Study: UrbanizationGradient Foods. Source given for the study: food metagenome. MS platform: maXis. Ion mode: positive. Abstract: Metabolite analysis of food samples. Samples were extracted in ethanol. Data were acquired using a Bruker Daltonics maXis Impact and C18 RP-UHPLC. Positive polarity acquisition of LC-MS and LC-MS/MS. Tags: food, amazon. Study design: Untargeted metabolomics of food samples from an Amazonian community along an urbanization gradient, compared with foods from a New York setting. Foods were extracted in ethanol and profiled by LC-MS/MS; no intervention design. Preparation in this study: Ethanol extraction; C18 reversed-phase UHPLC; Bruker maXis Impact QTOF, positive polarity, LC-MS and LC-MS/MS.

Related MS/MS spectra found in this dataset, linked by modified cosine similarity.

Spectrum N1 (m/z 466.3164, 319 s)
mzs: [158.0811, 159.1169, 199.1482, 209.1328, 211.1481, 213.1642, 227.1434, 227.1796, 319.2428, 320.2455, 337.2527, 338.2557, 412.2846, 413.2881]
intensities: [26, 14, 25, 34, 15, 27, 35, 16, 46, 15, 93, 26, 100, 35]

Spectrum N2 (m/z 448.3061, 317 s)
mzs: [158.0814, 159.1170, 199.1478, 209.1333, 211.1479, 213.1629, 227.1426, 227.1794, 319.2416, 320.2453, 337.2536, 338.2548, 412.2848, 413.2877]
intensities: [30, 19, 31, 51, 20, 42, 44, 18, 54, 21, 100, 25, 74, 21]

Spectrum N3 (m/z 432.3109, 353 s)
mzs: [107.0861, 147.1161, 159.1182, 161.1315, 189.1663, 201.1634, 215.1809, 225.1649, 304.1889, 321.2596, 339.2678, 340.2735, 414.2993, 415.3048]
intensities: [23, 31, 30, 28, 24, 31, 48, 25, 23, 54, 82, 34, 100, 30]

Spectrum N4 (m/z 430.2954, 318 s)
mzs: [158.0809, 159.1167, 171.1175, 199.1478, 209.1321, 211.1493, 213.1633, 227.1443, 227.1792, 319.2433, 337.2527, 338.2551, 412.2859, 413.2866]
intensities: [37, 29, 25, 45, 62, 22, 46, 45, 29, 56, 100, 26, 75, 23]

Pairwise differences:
N1 vs N4: delta m/z 36.0210, +H4O2
N1 vs N2: delta m/z 18.0103, +H2O
N3 vs N4: delta m/z 2.0155, +H2

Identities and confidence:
N1: glycocholic acid, C26H43NO6, [M+H]+, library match (level 2). SMILES CC(CCC(=O)NCC(=O)O)C1CCC2C3C(O)CC4CC(O)CCC4(C)C3CC(O)C12C. Class: Lipids and lipid-like molecules > Steroids and steroid derivatives.
N4: Ion formula C26H40NO4+; adduct and structure open. Class: Steroids and steroid derivatives.
N2: Ion formula C26H42NO5+; adduct and structure open. Class: Steroids and steroid derivatives.
N3: Ion formula C26H42NO4+; adduct and structure open.
